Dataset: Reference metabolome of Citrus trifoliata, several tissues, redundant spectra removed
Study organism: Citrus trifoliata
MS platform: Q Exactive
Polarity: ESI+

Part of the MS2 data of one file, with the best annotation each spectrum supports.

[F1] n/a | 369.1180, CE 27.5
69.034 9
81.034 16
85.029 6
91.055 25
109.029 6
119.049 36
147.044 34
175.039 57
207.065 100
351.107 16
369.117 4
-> Ion formula C17H21O9+; adduct and structure open. Class: Cinnamic acids and derivatives.
Peaks:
- 369.117: precursor
- 351.107: C17H19O8+
- 207.065: C11H11O4+
- 175.039: C10H7O3+
- 147.044: C9H7O2+
- 119.049: C8H7O+
- 109.029: C6H5O2+
- 91.055: C7H7+
- 85.029: C4H5O2+
- 81.034: C5H5O+
- 69.034: C4H5O+

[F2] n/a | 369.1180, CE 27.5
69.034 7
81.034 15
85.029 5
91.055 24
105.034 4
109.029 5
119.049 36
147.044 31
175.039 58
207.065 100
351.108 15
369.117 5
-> Ion formula C17H21O9+; adduct and structure open. Class: Cinnamic acids and derivatives.
Peaks:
- 369.117: precursor
- 351.108: C17H19O8+
- 207.065: C11H11O4+
- 175.039: C10H7O3+
- 147.044: C9H7O2+
- 119.049: C8H7O+
- 109.029: C6H5O2+
- 105.034: C7H5O+
- 91.055: C7H7+
- 85.029: C4H5O2+
- 81.034: C5H5O+
- 69.034: C4H5O+

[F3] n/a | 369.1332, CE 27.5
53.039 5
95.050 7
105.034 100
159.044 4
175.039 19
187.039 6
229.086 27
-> Likely formula C21H20O6 ([M+H]+, ion C21H21O6+).
Peaks:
- 229.086: C14H13O3+
- 187.039: C11H7O3+
- 175.039: C10H7O3+
- 159.044: C10H7O2+
- 105.034: C7H5O+
- 95.050: C6H7O+
- 53.039: C4H5+

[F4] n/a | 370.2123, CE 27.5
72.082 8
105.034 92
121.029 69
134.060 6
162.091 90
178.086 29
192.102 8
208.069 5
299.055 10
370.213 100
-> Likely formula C21H27N3O3 ([M+H]+, ion C21H28N3O3+).
Peaks:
- 370.213: precursor
- 192.102: C11H14NO2+
- 178.086: C10H12NO2+
- 162.091: C10H12NO+
- 134.060: C8H8NO+
- 121.029: C7H5O2+
- 105.034: C7H5O+
- 72.082: C4H10N+

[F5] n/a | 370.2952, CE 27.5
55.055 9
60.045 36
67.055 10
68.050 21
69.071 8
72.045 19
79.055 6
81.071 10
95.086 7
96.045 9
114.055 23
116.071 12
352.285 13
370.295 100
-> Ion formula C21H40NO4+; adduct and structure open.
Peaks:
- 370.295: precursor
- 352.285: C21H38NO3+
- 116.071: C5H10NO2+
- 114.055: C5H8NO2+
- 96.045: C5H6NO+
- 95.086: C7H11+
- 81.071: C6H9+
- 79.055: C6H7+
- 72.045: C3H6NO+
- 69.071: C5H9+
- 68.050: C4H6N+
- 67.055: C5H7+
- 60.045: C2H6NO+
- 55.055: C4H7+

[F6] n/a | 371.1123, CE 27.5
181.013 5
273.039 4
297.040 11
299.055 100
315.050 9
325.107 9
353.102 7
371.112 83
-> Ion formula C20H19O7+; adduct and structure open.
Peaks:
- 371.112: precursor
- 353.102: C20H17O6+
- 325.107: C19H17O5+
- 315.050: C16H11O7+
- 299.055: C16H11O6+
- 297.040: C16H9O6+
- 273.039: C14H9O6+
- 181.013: C8H5O5+

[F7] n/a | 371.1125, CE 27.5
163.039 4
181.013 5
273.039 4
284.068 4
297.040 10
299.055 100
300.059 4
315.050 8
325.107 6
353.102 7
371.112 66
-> Ion formula C20H19O7+; adduct and structure open.
Peaks:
- 371.112: precursor
- 353.102: C20H17O6+
- 325.107: C19H17O5+
- 315.050: C16H11O7+
- 299.055: C16H11O6+
- 297.040: C16H9O6+
- 273.039: C14H9O6+
- 181.013: C8H5O5+
- 163.039: C9H7O3+

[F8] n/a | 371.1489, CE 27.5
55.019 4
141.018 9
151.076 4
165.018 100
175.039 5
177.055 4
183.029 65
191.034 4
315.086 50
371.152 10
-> Likely formula C21H22O6 ([M+H]+, ion C21H23O6+).
Peaks:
- 371.152: precursor
- 315.086: C17H15O6+
- 191.034: C10H7O4+
- 183.029: C8H7O5+
- 177.055: C10H9O3+
- 175.039: C10H7O3+
- 165.018: C8H5O4+
- 151.076: C9H11O2+
- 141.018: C6H5O4+
- 55.019: C3H3O+
Ranked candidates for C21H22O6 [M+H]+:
- 5,7,3'-Trihydroxy-4'-methoxy-8-prenylflavanone, COc1ccc(C2CC(=O)c3c(O)cc(O)c(CC=C(C)C)c3O2)cc1O 0.11
- something else 0.89

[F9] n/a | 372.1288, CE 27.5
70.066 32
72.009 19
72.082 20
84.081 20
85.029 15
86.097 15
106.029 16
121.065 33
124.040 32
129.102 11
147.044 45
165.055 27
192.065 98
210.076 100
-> Likely formula C16H21NO9 ([M+H]+, ion C16H22NO9+).
Peaks:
- 210.076: C10H12NO4+
- 192.065: C10H10NO3+
- 165.055: C9H9O3+
- 147.044: C9H7O2+
- 124.040: C6H6NO2+
- 121.065: C8H9O+
- 106.029: C6H4NO+
- 86.097: C5H12N+
- 85.029: C4H5O2+
- 84.081: C5H10N+
- 72.082: C4H10N+
- 72.009: C2H2NO2+
- 70.066: C4H8N+
Ranked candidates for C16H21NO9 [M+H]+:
- C=CC1C(OC2OC(CO)C(O)C(O)C2O)OC=C2C(=O)NC(=O)CC21 (in silico) 0.13
- O=C1C2C3C=CC(O3)C2C(=O)N1CCOC1OC(CO)C(O)C(O)C1O 0.05
- something else 0.82

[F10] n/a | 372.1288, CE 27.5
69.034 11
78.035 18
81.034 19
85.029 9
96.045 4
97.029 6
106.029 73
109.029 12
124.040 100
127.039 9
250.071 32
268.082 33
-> Likely formula C16H21NO9 ([M+H]+, ion C16H22NO9+).
Peaks:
- 268.082: C12H14NO6+
- 250.071: C12H12NO5+
- 127.039: C6H7O3+
- 124.040: C6H6NO2+
- 109.029: C6H5O2+
- 106.029: C6H4NO+
- 97.029: C5H5O2+
- 96.045: C5H6NO+
- 85.029: C4H5O2+
- 81.034: C5H5O+
- 78.035: C5H4N+
- 69.034: C4H5O+
Ranked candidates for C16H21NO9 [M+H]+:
- CC(C)(OC1OC(COC(=O)c2cccnc2)C(O)C(O)C1O)C(=O)O (in silico) 0.11
- something else 0.89

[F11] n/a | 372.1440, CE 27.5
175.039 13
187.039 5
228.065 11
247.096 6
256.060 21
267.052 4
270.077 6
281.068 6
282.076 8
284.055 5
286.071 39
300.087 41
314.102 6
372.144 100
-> Likely formula C20H21NO6 ([M+H]+, ion C20H22NO6+).
Peaks:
- 372.144: precursor
- 314.102: C17H16NO5+
- 300.087: C16H14NO5+
- 286.071: C15H12NO5+
- 284.055: C15H10NO5+
- 282.076: C16H12NO4+
- 281.068: C16H11NO4+•
- 270.077: C15H12NO4+
- 267.052: C15H9NO4+•
- 256.060: C14H10NO4+
- 247.096: C14H15O4+
- 228.065: C13H10NO3+
- 187.039: C11H7O3+
- 175.039: C10H7O3+
Ranked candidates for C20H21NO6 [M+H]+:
- COc1c(O)c2c(c3c(=O)c4cccc(O)c4n(C)c13)OC(C)(C)C(O)C2 0.15
- COc1cc(O)c2c(=O)c3cccc(O)c3n(C)c2c1C(O)C1OC1(C)C (in silico) 0.09
- something else 0.76

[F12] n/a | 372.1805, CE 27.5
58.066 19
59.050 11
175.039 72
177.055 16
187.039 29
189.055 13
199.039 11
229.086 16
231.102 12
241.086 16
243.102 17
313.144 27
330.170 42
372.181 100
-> Ion formula C21H26NO5+; adduct and structure open.
Peaks:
- 372.181: precursor
- 330.170: C19H24NO4+
- 313.144: C19H21O4+
- 243.102: C15H15O3+
- 241.086: C15H13O3+
- 231.102: C14H15O3+
- 229.086: C14H13O3+
- 199.039: C12H7O3+
- 189.055: C11H9O3+
- 187.039: C11H7O3+
- 177.055: C10H9O3+
- 175.039: C10H7O3+
- 59.050: C3H7O+
- 58.066: C3H8N+
